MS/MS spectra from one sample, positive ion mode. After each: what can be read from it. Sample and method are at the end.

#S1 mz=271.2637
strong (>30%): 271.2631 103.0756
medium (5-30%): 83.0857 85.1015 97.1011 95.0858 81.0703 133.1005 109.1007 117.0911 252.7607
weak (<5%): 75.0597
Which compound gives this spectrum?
Ion C17H35O2+, likely [M+H]+ of C17H34O2; structure open. Class: Fatty Acyls. RT = 10 s.
Candidates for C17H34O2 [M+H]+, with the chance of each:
  Methyl hexadecanoate, CCCCCCCCCCCCCCCC(=O)OC: 30%
  Ethyl pentadecanoate, CCCCCCCCCCCCCCC(=O)OCC: 4%
  other: 66%
Annotated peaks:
  81.0703 C6H9+
  83.0857 C6H11+
  85.1015 C6H13+
  95.0858 C7H11+
  97.1011 C7H13+
  103.0756 C5H11O2+
  109.1007 C8H13+
  117.0911 C6H13O2+
  271.2631 precursor

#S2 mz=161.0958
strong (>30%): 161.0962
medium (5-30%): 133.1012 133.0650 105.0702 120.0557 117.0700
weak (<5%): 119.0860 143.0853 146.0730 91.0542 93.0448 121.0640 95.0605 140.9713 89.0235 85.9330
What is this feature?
Ion formula C11H13O+; adduct and structure open. RT = 11 s.
Annotated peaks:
  91.0542 C7H7+ (loss of C4H6O)
  105.0702 C8H9+ (loss of C3H4O)
  117.0700 C9H9+ (loss of C2H4O)
  119.0860 C9H11+ (loss of C2H2O)
  121.0640 C8H9O+ (loss of C3H4)
  133.0650 C9H9O+ (loss of C2H4)
  133.1012 C10H13+ (loss of CO)
  143.0853 C11H11+ (loss of H2O)
  146.0730 C10H10O+•
  161.0962 precursor

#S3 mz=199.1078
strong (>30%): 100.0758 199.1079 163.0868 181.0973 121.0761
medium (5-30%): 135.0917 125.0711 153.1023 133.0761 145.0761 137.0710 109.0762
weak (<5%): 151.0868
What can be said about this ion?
Ion C9H15N2O3+, likely [M+H]+ of C9H14N2O3; structure open. RT = 32 s.
Candidates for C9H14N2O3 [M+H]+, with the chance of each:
  4-(6-methylpyrazin-2-yl)butane-1,2,3-triol, Cc1cncc(CC(O)C(O)CO)n1: 16%
  2-Methyl-3-(2',3',4'-trihydroxybutyl)pyrazine, Cc1nccnc1CC(O)C(O)CO: 13%
  other: 71%
Annotated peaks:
  100.0758 C5H10NO+ (loss of C4H5NO2)
  109.0762 C6H9N2+ (loss of C3H6O3)
  121.0761 C7H9N2+ (loss of C2H6O3)
  125.0711 C6H9N2O+ (loss of C3H6O2)
  133.0761 C8H9N2+ (loss of CH6O3)
  135.0917 C8H11N2+ (loss of CH2O2 + H2O)
  137.0710 C7H9N2O+ (loss of C2H6O2)
  145.0761 C9H9N2+ (loss of 3 H2O)
  151.0868 C8H11N2O+ (loss of CH4O2)
  153.1023 C8H13N2O+ (loss of CH2O2)
  163.0868 C9H11N2O+ (loss of 2 H2O)
  181.0973 C9H13N2O2+ (loss of H2O)
  199.1079 precursor

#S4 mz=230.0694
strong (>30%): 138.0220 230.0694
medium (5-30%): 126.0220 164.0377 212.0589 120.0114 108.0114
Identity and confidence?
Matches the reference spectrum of TES. Formula C6H15NO6S, ion [M+H]+, structure O=S(=O)(O)CCNC(CO)(CO)CO. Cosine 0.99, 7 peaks. RT = 33 s.
Annotated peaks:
  108.0114 C2H6NO2S+
  120.0114 C3H6NO2S+
  126.0220 C2H8NO3S+
  138.0220 C3H8NO3S+ (loss of C3H8O3)
  164.0377 C5H10NO3S+ (loss of CH6O3)
  212.0589 C6H14NO5S+ (loss of H2O)
  230.0694 precursor

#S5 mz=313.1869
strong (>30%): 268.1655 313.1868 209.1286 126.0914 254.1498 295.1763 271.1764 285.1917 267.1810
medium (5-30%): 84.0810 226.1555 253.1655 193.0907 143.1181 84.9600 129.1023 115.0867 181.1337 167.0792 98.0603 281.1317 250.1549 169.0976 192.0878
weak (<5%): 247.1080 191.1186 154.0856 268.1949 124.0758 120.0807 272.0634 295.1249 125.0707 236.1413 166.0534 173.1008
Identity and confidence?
Ion C14H25N4O4+, likely [M+H]+ of C14H24N4O4; structure open. RT = 33 s.
Candidates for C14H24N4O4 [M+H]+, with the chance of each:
  CC(=O)NCCCCC1NC(=O)C(CCCNC=O)NC1=O (in silico): 19%
  CC(=O)NCCCC1NC(=O)C(CCCNC(C)=O)NC1=O: 9%
  other: 72%
Annotated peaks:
  84.0810 C5H10N+
  98.0603 C5H8NO+
  115.0867 C5H11N2O+
  126.0914 C7H12NO+
  129.1023 C6H13N2O+
  143.1181 C7H15N2O+
  169.0976 C8H13N2O2+
  181.1337 C10H17N2O+
  209.1286 C11H17N2O2+
  226.1555 C11H20N3O2+ (loss of C3H5NO2)
  250.1549 C13H20N3O2+ (loss of CH5NO2)
  253.1655 C12H21N4O2+ (loss of C2H4O2)
  254.1498 C12H20N3O3+ (loss of C2H5NO)
  267.1810 C13H23N4O2+ (loss of CH2O2)
  268.1655 C13H22N3O3+ (loss of CH3NO)
  271.1764 C12H23N4O3+ (loss of C2H2O)
  285.1917 C13H25N4O3+ (loss of CO)
  295.1763 C14H23N4O3+ (loss of H2O)
  313.1868 precursor

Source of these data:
Species: Amycolatopsis
MS platform: Q-Exactive
Preparation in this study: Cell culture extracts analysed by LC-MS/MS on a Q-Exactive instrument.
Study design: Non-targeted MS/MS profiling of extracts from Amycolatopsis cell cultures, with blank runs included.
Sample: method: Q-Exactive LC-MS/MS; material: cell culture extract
Dataset: Amycolatopsis Extracts
